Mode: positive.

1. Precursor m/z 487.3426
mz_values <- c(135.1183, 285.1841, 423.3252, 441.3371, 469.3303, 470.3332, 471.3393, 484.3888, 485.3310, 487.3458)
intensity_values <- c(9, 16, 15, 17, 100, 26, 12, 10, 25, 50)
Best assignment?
The ion is C30H47O5+. Estimated probability 1.00. RT = 7.2 min.
Ranked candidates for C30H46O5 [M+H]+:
Quillaic acid, CC1(C)CCC2(C(=O)O)C(O)CC3(C)C(=CCC4C5(C)CCC(O)C(C)(C=O)C5CCC43C)C2C1 0.09
actinidic acid, C=C1CCC2(C(=O)O)CCC3(C)C(=CCC4C5(C)CC(O)C(O)C(C)(CO)C5CCC43C)C2C1C 0.05
CC1CCC2(C(=O)O)CCC3(C)C(=CCC4C5(C)CC(=O)C(O)C(C)(CO)C5CCC43C)C2C1C 0.04
something else 0.82
Peak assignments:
m/z 285.1841 C19H25O2+
m/z 423.3252 C29H43O2+ (CH2O2 + H2O lost)
m/z 441.3371 C29H45O3+ (CH2O2 lost)
m/z 469.3303 C30H45O4+ (H2O lost)
m/z 487.3458 precursor

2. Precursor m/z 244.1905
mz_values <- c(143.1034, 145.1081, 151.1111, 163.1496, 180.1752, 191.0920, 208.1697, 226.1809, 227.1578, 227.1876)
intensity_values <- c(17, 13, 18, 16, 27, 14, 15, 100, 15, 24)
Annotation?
The ion is C13H26NO3+. Estimated probability 0.98. RT = 4.4 min.
Peak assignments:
m/z 151.1111 C10H15O+ (C3H11NO2 lost)
m/z 180.1752 C12H22N+ (CH2O2 + H2O lost)
m/z 208.1697 C13H22NO+ (2 H2O lost)
m/z 226.1809 C13H24NO2+ (H2O lost)

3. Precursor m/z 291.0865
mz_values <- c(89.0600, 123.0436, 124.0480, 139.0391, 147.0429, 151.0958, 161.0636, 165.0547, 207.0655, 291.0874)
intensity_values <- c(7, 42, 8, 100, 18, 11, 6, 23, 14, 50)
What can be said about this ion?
Level 3: C15H14O6 | [M+H]+ | epicatechin or isomer | Oc1cc(O)c2c(c1)OC(c1ccc(O)c(O)c1)C(O)C2 Ambiguous: 3`,4,4`,5,7-Pentahydroxyflavan (Oc1cc(O)c2c(c1)OC(c1ccc(O)c(O)c1)CC2O) fits too. Class: Phenylpropanoids and polyketides > Flavonoids. RT = 2.5 min.
Peak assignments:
m/z 123.0436 C7H7O2+ (C8H8O4 lost)
m/z 139.0391 C7H7O3+ (C8H8O3 lost)
m/z 165.0547 C9H9O3+ (C6H6O3 lost)
m/z 207.0655 C11H11O4+ (C4H4O2 lost)
m/z 291.0874 precursor

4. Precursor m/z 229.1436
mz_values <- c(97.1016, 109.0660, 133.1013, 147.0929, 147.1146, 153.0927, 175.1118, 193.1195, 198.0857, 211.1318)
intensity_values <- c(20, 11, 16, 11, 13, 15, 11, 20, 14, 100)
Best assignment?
The ion is C12H21O4+. Estimated probability 0.94. RT = 4.7 min.
Peak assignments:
m/z 97.1016 C7H13+ (C5H8O4 lost)
m/z 133.1013 C10H13+ (C2H8O4 lost)
m/z 175.1118 C12H15O+ (3 H2O lost)
m/z 211.1318 C12H19O3+ (H2O lost)

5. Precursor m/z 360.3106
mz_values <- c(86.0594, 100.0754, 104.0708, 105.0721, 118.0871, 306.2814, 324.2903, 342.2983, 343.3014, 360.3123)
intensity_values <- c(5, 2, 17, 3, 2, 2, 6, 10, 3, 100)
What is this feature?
The ion is C20H42NO4+. Estimated probability 0.96. RT = 5.5 min.
Peak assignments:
m/z 86.0594 C4H8NO+
m/z 100.0754 C5H10NO+
m/z 104.0708 C4H10NO2+
m/z 118.0871 C5H12NO2+
m/z 324.2903 C20H38NO2+ (2 H2O lost)
m/z 342.2983 C20H40NO3+ (H2O lost)
m/z 360.3123 precursor

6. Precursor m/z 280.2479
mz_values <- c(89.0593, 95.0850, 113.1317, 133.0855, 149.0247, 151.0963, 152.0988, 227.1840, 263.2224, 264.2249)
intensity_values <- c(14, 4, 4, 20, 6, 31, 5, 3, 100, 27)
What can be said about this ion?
C14H34NO4+; most likely C14H30O4 as [M+NH4]+. No structure assigned. Class: Organooxygen compounds. Estimated probability 0.94. RT = 5.4 min.
Ranked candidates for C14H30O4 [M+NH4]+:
2-[2-(2-octoxyethoxy)ethoxy]ethanol, CCCCCCCCOCCOCCOCCO 0.18
2-[2-[2-(6-methylheptoxy)ethoxy]ethoxy]ethanol, CC(C)CCCCCOCCOCCOCCO 0.05
2-[2-[2-(5-methylheptoxy)ethoxy]ethoxy]ethanol, CCC(C)CCCCOCCOCCOCCO 0.04
something else 0.73
Peak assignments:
m/z 113.1317 C8H17+ (C6H17NO4 lost)
m/z 151.0963 C6H15O4+ (C8H19N lost)
m/z 263.2224 C14H31O4+ (NH3 lost)

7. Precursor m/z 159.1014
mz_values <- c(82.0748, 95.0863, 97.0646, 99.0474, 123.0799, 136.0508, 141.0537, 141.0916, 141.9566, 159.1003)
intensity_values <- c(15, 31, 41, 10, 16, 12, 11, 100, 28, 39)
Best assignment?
The ion is C8H15O3+. Estimated probability 0.99. RT = 1.8 min.
Peak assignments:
m/z 95.0863 C7H11+ (CH2O2 + H2O lost)
m/z 97.0646 C6H9O+ (C2H6O2 lost)
m/z 123.0799 C8H11O+ (2 H2O lost)
m/z 141.0916 C8H13O2+ (H2O lost)
m/z 159.1003 precursor

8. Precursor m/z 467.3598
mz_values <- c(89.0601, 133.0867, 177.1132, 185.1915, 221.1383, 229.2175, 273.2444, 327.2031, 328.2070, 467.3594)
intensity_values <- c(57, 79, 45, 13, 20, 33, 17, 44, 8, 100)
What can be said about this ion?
C24H51O8+; most likely C24H50O8 as [M+H]+. No structure assigned. Class: Organooxygen compounds. Estimated probability 0.93. RT = 6.3 min.
Ranked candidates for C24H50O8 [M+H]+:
CCCCCCCCCCOCCOCCOCCOCCOCCOCCOCCO 0.30
something else 0.70
Peak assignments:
m/z 89.0601 C4H9O2+
m/z 133.0867 C6H13O3+
m/z 177.1132 C8H17O4+
m/z 221.1383 C10H21O5+
m/z 229.2175 C14H29O2+
m/z 327.2031 C14H31O8+ (C10H20 lost)
m/z 467.3594 precursor

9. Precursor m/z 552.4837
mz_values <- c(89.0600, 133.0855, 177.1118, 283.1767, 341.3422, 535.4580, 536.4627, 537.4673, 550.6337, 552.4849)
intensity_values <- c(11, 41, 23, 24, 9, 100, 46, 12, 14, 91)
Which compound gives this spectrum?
C30H66NO7+; most likely C30H62O7 as [M+NH4]+. No structure assigned. Class: Organooxygen compounds. Estimated probability 0.94. RT = 8.9 min.
Ranked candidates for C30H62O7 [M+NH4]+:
CCCCCCCCCCCCCCCCCCOCCOCCOCCOCCOCCOCCO 0.49
something else 0.51
Peak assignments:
m/z 283.1767 C12H27O7+
m/z 535.4580 C30H63O7+ (NH3 lost)
m/z 552.4849 precursor

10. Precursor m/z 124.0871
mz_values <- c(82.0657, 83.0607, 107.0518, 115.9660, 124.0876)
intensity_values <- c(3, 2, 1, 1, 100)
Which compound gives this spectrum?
The ion is C6H10N3+. Estimated probability 1.00. RT = 9.5 min.
Peak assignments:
m/z 82.0657 C5H8N+ (CH2N2 lost)
m/z 83.0607 C4H7N2+ (C2H3N lost)
m/z 124.0876 precursor

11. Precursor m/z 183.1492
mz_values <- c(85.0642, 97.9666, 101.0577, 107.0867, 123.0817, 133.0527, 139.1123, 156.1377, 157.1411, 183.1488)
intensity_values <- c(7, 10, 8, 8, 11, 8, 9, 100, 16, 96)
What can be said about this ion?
C10H19N2O+; most likely C10H18N2O as [M+H]+. No structure assigned. Estimated probability 0.90. RT = 4.5 min.
Peak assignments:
m/z 85.0642 C5H9O+ (C5H10N2 lost)
m/z 139.1123 C9H15O+ (CH4N2 lost)
m/z 156.1377 C9H18NO+ (HCN lost)
m/z 183.1488 precursor

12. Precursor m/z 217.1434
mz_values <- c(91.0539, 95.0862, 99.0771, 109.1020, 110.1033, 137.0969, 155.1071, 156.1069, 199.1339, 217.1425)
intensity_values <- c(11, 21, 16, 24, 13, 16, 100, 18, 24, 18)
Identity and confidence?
The ion is C11H21O4+. Estimated probability 0.93. RT = 3.9 min.
Peak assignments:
m/z 91.0539 C7H7+ (C4H14O4 lost)
m/z 95.0862 C7H11+ (C4H10O4 lost)
m/z 109.1020 C8H13+ (C3H8O4 lost)
m/z 137.0969 C9H13O+ (C2H8O3 lost)
m/z 155.1071 C9H15O2+ (C2H6O2 lost)
m/z 199.1339 C11H19O3+ (H2O lost)
m/z 217.1425 precursor

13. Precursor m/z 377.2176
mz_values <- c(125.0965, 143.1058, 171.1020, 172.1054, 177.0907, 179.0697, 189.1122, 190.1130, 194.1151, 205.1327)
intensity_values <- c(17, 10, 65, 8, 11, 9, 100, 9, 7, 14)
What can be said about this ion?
The ion is C18H33O8+. Estimated probability 0.96. RT = 3.5 min.
Peak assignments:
m/z 125.0965 C8H13O+
m/z 143.1058 C8H15O2+
m/z 171.1020 C9H15O3+
m/z 177.0907 C11H13O2+
m/z 179.0697 C10H11O3+ (C8H22O5 lost)
m/z 189.1122 C9H17O4+ (C9H16O4 lost)

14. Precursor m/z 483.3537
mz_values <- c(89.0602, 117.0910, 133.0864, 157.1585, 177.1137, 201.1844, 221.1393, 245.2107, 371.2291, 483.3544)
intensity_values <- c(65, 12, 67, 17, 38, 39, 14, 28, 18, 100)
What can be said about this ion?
C24H51O9+; most likely C24H50O9 as [M+H]+. No structure assigned. Class: Organooxygen compounds. Estimated probability 0.99. RT = 5.5 min.
Ranked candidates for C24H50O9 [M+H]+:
CCCCCCCCOCCOCCOCCOCCOCCOCCOCCOCCO 0.27
something else 0.73
Peak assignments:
m/z 89.0602 C4H9O2+
m/z 117.0910 C6H13O2+
m/z 133.0864 C6H13O3+
m/z 157.1585 C10H21O+
m/z 201.1844 C12H25O2+
m/z 221.1393 C10H21O5+
m/z 245.2107 C14H29O3+
m/z 371.2291 C16H35O9+ (C8H16 lost)
m/z 483.3544 precursor

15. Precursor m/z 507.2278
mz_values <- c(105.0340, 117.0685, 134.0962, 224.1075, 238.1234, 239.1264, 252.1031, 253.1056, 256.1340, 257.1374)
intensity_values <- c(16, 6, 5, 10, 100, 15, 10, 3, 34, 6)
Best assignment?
C32H30N2O4, seen as [M+H]+. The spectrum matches Asperphenamate, O=C(NC(COC(=O)C(Cc1ccccc1)NC(=O)c1ccccc1)Cc1ccccc1)c1ccccc1 (MSI level 2). Isomers are not excluded. Belongs to Carboxylic acids and derivatives. RT = 6.1 min.
Peak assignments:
m/z 105.0340 C7H5O+ benzoyl
m/z 134.0962 C9H12N+
m/z 224.1075 C15H14NO+ (piece *C(Cc1ccccc1)NC(=O)c1ccccc1)
m/z 238.1234 C16H16NO+ (piece *CC(Cc1ccccc1)NC(=O)c1ccccc1)
m/z 252.1031 C16H14NO2+
m/z 256.1340 C16H18NO2+

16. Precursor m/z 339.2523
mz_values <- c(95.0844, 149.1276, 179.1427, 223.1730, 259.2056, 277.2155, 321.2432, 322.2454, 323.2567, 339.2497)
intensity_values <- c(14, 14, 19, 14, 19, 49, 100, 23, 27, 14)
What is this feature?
The ion is C20H35O4+. Estimated probability 0.98. RT = 6.4 min.
Peak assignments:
m/z 179.1427 C12H19O+ (C8H16O3 lost)
m/z 259.2056 C18H27O+ (C2H8O3 lost)
m/z 277.2155 C18H29O2+ (C2H6O2 lost)
m/z 321.2432 C20H33O3+ (H2O lost)
m/z 339.2497 precursor

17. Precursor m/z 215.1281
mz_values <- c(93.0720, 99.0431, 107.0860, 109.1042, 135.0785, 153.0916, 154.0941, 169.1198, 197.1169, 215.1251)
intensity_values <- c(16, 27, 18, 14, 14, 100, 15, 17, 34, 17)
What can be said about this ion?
The ion is C11H19O4+. Estimated probability 0.96. RT = 4.4 min.
Peak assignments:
m/z 99.0431 C5H7O2+ (C6H12O2 lost)
m/z 107.0860 C8H11+ (C3H8O4 lost)
m/z 153.0916 C9H13O2+ (C2H6O2 lost)
m/z 197.1169 C11H17O3+ (H2O lost)

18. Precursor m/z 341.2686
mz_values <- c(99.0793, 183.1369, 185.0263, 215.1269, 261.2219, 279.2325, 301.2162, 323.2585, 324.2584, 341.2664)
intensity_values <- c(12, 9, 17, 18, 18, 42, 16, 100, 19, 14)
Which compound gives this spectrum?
The ion is C20H37O4+. Estimated probability 0.94. RT = 6.8 min.
Peak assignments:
m/z 183.1369 C11H19O2+ (C9H18O2 lost)
m/z 215.1269 C11H19O4+ (C9H18 lost)
m/z 261.2219 C18H29O+ (C2H8O3 lost)
m/z 279.2325 C18H31O2+ (C2H6O2 lost)
m/z 323.2585 C20H35O3+ (H2O lost)
m/z 341.2664 precursor

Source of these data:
Listed for the study as a whole: Homo sapiens, environmental samples
Mass spectrometer: maXis
Preparation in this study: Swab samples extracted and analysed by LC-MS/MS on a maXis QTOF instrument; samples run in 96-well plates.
Material: house wall surface
Study: Amazon skin and environmental samples
